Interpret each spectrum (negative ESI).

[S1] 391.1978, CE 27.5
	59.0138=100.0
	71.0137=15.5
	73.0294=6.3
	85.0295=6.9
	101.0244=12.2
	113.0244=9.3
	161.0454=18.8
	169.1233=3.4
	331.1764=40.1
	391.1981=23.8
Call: The ion is C18H31O9-. Likely class: Fatty Acyls.
Peak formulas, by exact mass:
- m/z 59.0138 C2H3O2-
- m/z 71.0137 C3H3O2-
- m/z 73.0294 C3H5O2-
- m/z 85.0295 C4H5O2-
- m/z 101.0244 C4H5O3-
- m/z 113.0244 C5H5O3-
- m/z 161.0454 C6H9O5-
- m/z 331.1764 C16H27O7- loss of C2H4O2
- m/z 391.1981 C18H31O9- (precursor)

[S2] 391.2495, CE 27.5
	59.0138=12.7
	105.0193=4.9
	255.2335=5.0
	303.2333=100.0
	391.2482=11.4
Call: Ion C23H35O5-, likely [M-H]- of C23H36O5; structure open.
Peak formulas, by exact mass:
- m/z 59.0138 C2H3O2-
- m/z 105.0193 C3H5O4-
- m/z 255.2335 C16H31O2- loss of C7H4O3
- m/z 303.2333 C20H31O2- loss of C3H4O3
- m/z 391.2482 C23H35O5- (precursor)

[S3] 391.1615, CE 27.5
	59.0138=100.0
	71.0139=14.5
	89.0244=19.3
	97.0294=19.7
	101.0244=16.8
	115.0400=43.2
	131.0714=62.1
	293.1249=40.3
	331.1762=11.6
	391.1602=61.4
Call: Tentative composition C17H27O10-.
Peak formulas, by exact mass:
- m/z 59.0138 C2H3O2-
- m/z 71.0139 C3H3O2-
- m/z 89.0244 C3H5O3-
- m/z 97.0294 C5H5O2-
- m/z 101.0244 C4H5O3-
- m/z 115.0400 C5H7O3-
- m/z 131.0714 C6H11O3-
- m/z 293.1249 C12H21O8- loss of C5H6O2
- m/z 391.1602 C17H27O10- (precursor)

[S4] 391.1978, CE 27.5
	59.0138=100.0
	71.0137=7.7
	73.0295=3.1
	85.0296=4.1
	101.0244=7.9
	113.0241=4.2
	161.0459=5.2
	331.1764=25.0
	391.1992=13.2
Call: The ion is C18H31O9-.
Peak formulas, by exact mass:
- m/z 59.0138 C2H3O2-
- m/z 71.0137 C3H3O2-
- m/z 85.0296 C4H5O2-
- m/z 101.0244 C4H5O3-
- m/z 113.0241 C5H5O3-
- m/z 161.0459 C6H9O5-
- m/z 331.1764 C16H27O7- loss of C2H4O2
- m/z 391.1992 C18H31O9- (precursor)

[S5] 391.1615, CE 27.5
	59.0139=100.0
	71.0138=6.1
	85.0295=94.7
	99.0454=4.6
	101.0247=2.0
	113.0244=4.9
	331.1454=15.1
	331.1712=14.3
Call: The ion is C17H27O10-.
Peak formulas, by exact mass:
- m/z 59.0139 C2H3O2-
- m/z 71.0138 C3H3O2-
- m/z 85.0295 C4H5O2-
- m/z 99.0454 C5H7O2-
- m/z 113.0244 C5H5O3-

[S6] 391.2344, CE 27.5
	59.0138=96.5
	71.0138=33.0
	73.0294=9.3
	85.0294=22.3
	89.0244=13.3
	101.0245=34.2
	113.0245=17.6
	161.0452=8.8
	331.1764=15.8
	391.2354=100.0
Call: Ion C19H35O8-, likely [M-H]- of C19H36O8; structure open.
Peak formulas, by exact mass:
- m/z 59.0138 C2H3O2-
- m/z 71.0138 C3H3O2-
- m/z 73.0294 C3H5O2-
- m/z 85.0294 C4H5O2-
- m/z 89.0244 C3H5O3-
- m/z 101.0245 C4H5O3-
- m/z 113.0245 C5H5O3-
- m/z 161.0452 C6H9O5-
- m/z 331.1764 C16H27O7- loss of C3H8O
- m/z 391.2354 C19H35O8- (precursor)

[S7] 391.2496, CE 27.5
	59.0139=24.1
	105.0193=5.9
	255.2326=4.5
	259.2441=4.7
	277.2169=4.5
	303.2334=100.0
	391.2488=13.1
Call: Ion C23H35O5-, likely [M-H]- of C23H36O5; structure open.
Peak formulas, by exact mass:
- m/z 59.0139 C2H3O2-
- m/z 105.0193 C3H5O4-
- m/z 255.2326 C16H31O2- loss of C7H4O3
- m/z 259.2441 C19H31- loss of C4H4O5
- m/z 277.2169 C18H29O2- loss of C5H6O3
- m/z 303.2334 C20H31O2- loss of C3H4O3
- m/z 391.2488 C23H35O5- (precursor)

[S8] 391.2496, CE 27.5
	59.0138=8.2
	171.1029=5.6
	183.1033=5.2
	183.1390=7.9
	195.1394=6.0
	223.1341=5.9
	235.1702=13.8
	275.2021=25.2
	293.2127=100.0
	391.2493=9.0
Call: The ion is C23H35O5-.
Peak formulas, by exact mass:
- m/z 59.0138 C2H3O2-
- m/z 171.1029 C9H15O3-
- m/z 183.1033 C10H15O3-
- m/z 183.1390 C11H19O2-
- m/z 195.1394 C12H19O2- loss of C11H16O3
- m/z 223.1341 C13H19O3- loss of C10H16O2
- m/z 235.1702 C15H23O2- loss of C8H12O3
- m/z 275.2021 C18H27O2- loss of C5H8O3
- m/z 293.2127 C18H29O3- loss of C5H6O2
- m/z 391.2493 C23H35O5- (precursor)

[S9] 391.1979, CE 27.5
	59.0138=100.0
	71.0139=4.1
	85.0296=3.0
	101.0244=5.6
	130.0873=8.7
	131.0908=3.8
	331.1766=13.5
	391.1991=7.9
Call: The ion is C18H31O9-.
Peak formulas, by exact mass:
- m/z 59.0138 C2H3O2-
- m/z 71.0139 C3H3O2-
- m/z 101.0244 C4H5O3-
- m/z 331.1766 C16H27O7- loss of C2H4O2
- m/z 391.1991 C18H31O9- (precursor)

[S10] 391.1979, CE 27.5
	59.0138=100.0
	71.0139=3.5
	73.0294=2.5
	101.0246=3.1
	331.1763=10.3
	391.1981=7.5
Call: The ion is C18H31O9-.
Peak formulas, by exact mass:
- m/z 59.0138 C2H3O2-
- m/z 331.1763 C16H27O7- loss of C2H4O2
- m/z 391.1981 C18H31O9- (precursor)

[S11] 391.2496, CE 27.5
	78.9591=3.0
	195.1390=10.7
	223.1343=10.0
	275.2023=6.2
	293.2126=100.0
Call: The ion is C23H35O5-.
Peak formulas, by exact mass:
- m/z 195.1390 C12H19O2- loss of C11H16O3
- m/z 223.1343 C13H19O3- loss of C10H16O2
- m/z 275.2023 C18H27O2- loss of C5H8O3
- m/z 293.2126 C18H29O3- loss of C5H6O2

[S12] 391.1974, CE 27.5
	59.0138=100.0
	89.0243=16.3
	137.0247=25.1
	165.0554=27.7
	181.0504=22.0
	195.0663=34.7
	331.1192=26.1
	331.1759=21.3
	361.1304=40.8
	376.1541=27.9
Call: The ion is C18H31O9-.
Peak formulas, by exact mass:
- m/z 59.0138 C2H3O2-
- m/z 89.0243 C3H5O3-
- m/z 137.0247 C7H5O3-
- m/z 165.0554 C9H9O3-
- m/z 181.0504 C9H9O4-
- m/z 195.0663 C10H11O4- loss of C8H20O5
- m/z 331.1759 C16H27O7- loss of C2H4O2

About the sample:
Source given for the study: Coptis chinensis
MS platform: Q Exactive
Study: Reference metabolome of Coptis chinensis, several tissues, redundant spectra removed
